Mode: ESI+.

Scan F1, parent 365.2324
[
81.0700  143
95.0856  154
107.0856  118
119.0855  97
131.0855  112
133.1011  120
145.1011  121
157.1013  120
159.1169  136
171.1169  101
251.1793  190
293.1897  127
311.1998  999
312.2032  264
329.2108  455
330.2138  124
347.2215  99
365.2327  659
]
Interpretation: Level 3: related to the [M+H-H2O]+ ion of 3alpha,6beta,7beta,12alpha-Tetrahydroxy-5beta-cholan-24-oic Acid, CC(CCC(=O)O)C1CCC2C3C(O)C(O)C4CC(O)CCC4(C)C3CC(O)C12C, with -C3H6 (-42.0470 Da). That gives C21H33O5+. The link is tentative. Elutes at 128 s.
Peak assignments: 365.2327 C21H33O5+ (precursor); 329.2108 C21H29O3+ loss of 2 H2O; 311.1998 C21H27O2+ loss of 3 H2O; 293.1897 C21H25O+ loss of H8O4; 171.1169 C13H15+; 159.1169 C12H15+; 157.1013 C12H13+; 145.1011 C11H13+; 133.1011 C10H13+; 131.0855 C10H11+; 119.0855 C9H11+; 95.0856 C7H11+

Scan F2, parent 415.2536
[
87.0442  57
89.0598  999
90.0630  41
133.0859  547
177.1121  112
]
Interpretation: Tentative: Nonaethylene glycol (C18H38O10, [M+H]+), OCCOCCOCCOCCOCCOCCOCCOCCOCCO, or a close isomer. Elutes at 128 s.
Peak assignments: 177.1121 C8H17O4+; 133.0859 C6H13O3+; 89.0598 C4H9O2+; 87.0442 C4H7O2+

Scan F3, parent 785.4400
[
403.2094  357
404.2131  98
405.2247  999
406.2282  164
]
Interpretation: Unknown. Elutes at 129 s.

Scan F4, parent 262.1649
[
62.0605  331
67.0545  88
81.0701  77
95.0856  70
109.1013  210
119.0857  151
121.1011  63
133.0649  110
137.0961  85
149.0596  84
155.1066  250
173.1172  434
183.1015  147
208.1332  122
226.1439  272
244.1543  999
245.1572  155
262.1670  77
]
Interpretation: Ion C12H24NO5+, likely [M+H]+ of C12H23NO5; structure open. Elutes at 132 s.
Peak assignments: 262.1670 C12H24NO5+ (precursor); 244.1543 C12H22NO4+ loss of H2O; 226.1439 C12H20NO3+ loss of 2 H2O; 208.1332 C12H18NO2+ loss of 3 H2O; 183.1015 C10H15O3+ loss of C2H9NO2; 173.1172 C9H17O3+ loss of C3H7NO2; 155.1066 C9H15O2+; 149.0596 C9H9O2+; 137.0961 C9H13O+; 133.0649 C9H9O+; 119.0857 C9H11+; 109.1013 C8H13+; 95.0856 C7H11+; 81.0701 C6H9+; 67.0545 C5H7+; 62.0605 C2H8NO+

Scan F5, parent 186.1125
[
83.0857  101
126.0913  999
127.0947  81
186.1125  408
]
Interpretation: The ion is C9H16NO3+. Elutes at 134 s.
Peak assignments: 186.1125 C9H16NO3+ (precursor); 126.0913 C7H12NO+ loss of C2H4O2; 83.0857 C6H11+

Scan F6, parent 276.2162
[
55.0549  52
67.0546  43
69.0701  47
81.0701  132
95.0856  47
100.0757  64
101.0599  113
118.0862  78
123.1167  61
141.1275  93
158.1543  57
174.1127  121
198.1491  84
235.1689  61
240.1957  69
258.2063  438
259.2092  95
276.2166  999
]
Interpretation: Ion C14H30NO4+, likely [M+H]+ of C14H29NO4; structure open. Elutes at 134 s.
Peak assignments: 276.2166 C14H30NO4+ (precursor); 258.2063 C14H28NO3+ loss of H2O; 240.1957 C14H26NO2+ loss of 2 H2O; 198.1491 C11H20NO2+ loss of C3H10O2; 174.1127 C8H16NO3+; 158.1543 C9H20NO+; 141.1275 C9H17O+; 123.1167 C9H15+; 118.0862 C5H12NO2+; 101.0599 C5H9O2+; 100.0757 C5H10NO+; 95.0856 C7H11+; 81.0701 C6H9+; 69.0701 C5H9+; 67.0546 C5H7+; 55.0549 C4H7+

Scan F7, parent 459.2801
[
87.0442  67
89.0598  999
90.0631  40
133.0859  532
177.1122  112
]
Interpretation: [M+H]+ of C20H42O11: decaethylene glycol, OCCOCCOCCOCCOCCOCCOCCOCCOCCOCCO. Elutes at 136 s.
Possible structures for C20H42O11 [M+H]+ (probability): decaethylene glycol, OCCOCCOCCOCCOCCOCCOCCOCCOCCOCCO: 0.92; none of these: 0.08
Peak assignments: 177.1122 C8H17O4+ from *CCOCCOCCOCCO; 133.0859 C6H13O3+ from *CCOCCOCCO; 89.0598 C4H9O2+ from *CCOCCO; 87.0442 C4H7O2+

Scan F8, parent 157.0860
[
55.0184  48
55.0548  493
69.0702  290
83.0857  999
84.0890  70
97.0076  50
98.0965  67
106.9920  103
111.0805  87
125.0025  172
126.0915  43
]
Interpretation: Ion C8H13O3+, likely [M+H]+ of C8H12O3; structure open. Elutes at 137 s.
Possible structures (probability): Suberic acid, O=C(O)CCCCCCC(=O)O as [M+H-H2O]+: 0.19; 4,4-dimethyloxepane-2,7-dione, CC1(C)CCC(=O)OC(=O)C1 as [M+H]+: 0.06; 3-ethyl-3-methyloxane-2,6-dione, CCC1(C)CCC(=O)OC1=O as [M+H]+: 0.05; 3,3-dimethyloxepane-2,7-dione, CC1(C)CCCC(=O)OC1=O as [M+H]+: 0.04; oxonane-2,9-dione, O=C1CCCCCCC(=O)O1 as [M+H]+: 0.04; none of these: 0.62
Peak assignments: 111.0805 C7H11O+ loss of CH2O2; 83.0857 C6H11+ loss of C2H2O3; 69.0702 C5H9+ loss of C3H4O3; 55.0548 C4H7+; 55.0184 C3H3O+

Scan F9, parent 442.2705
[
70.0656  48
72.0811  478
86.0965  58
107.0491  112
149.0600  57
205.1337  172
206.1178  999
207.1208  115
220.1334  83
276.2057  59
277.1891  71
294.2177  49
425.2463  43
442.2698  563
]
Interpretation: Ion C25H36N3O4+, likely [M+H]+ of C25H35N3O4; structure open. Elutes at 137 s.
Possible structures for C25H35N3O4 [M+H]+ (probability): NCCCCN(CCCNC(=O)CCc1ccc(O)cc1)C(=O)CCc1ccc(O)cc1 (in silico): 0.17; O=C(CCc1ccc(O)cc1)NCCCCNCCCNC(=O)CCc1ccc(O)cc1 (in silico): 0.03; none of these: 0.80
Peak assignments: 442.2698 C25H36N3O4+ (precursor); 425.2463 C25H33N2O4+ loss of NH3; 294.2177 C16H28N3O2+; 276.2057 C16H26N3O+; 220.1334 C13H18NO2+; 206.1178 C12H16NO2+; 205.1337 C12H17N2O+; 149.0600 C9H9O2+; 107.0491 C7H7O+; 86.0965 C5H12N+; 72.0811 C4H10N+; 70.0656 C4H8N+

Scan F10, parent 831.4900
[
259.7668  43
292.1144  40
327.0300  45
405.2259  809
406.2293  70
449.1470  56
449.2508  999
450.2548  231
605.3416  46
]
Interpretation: Unknown. Elutes at 138 s.

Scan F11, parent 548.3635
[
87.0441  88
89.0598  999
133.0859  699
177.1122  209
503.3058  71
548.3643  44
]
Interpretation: Ion C24H54NO12+, likely [M+NH4]+ of C24H50O12; structure open. Class: Organooxygen compounds. Elutes at 142 s.
Possible structures for C24H50O12 [M+NH4]+ (probability): CCOCCOCCOCCOCCOCCOCCOCCOCCOCCOCCOCCO (in silico): 0.13; none of these: 0.87
Peak assignments: 548.3643 C24H54NO12+ (precursor); 503.3058 C22H47O12+ loss of C2H7N; 177.1122 C8H17O4+; 133.0859 C6H13O3+; 89.0598 C4H9O2+; 87.0441 C4H7O2+

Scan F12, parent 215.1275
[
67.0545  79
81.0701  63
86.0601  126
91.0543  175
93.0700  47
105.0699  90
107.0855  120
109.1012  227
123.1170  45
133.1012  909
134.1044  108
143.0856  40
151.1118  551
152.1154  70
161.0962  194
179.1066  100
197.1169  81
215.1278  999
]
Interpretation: Ion C11H19O4+, likely [M+H]+ of C11H18O4; structure open. Elutes at 147 s.
Peak assignments: 215.1278 C11H19O4+ (precursor); 197.1169 C11H17O3+ loss of H2O; 179.1066 C11H15O2+ loss of 2 H2O; 161.0962 C11H13O+ loss of 3 H2O; 151.1118 C10H15O+ loss of CH2O2 + H2O; 143.0856 C11H11+ loss of H8O4; 133.1012 C10H13+ loss of CH6O4; 123.1170 C9H15+ loss of C2H4O4; 109.1012 C8H13+; 107.0855 C8H11+; 105.0699 C8H9+; 93.0700 C7H9+; 91.0543 C7H7+; 81.0701 C6H9+; 67.0545 C5H7+

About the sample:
Organism: Rattus norvegicus
Acquired on: Q Exactive
Study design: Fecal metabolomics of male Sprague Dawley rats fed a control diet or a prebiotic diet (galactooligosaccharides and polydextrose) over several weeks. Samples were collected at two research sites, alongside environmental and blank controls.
Material: feces
Dataset: ONR RatStudy
Accession: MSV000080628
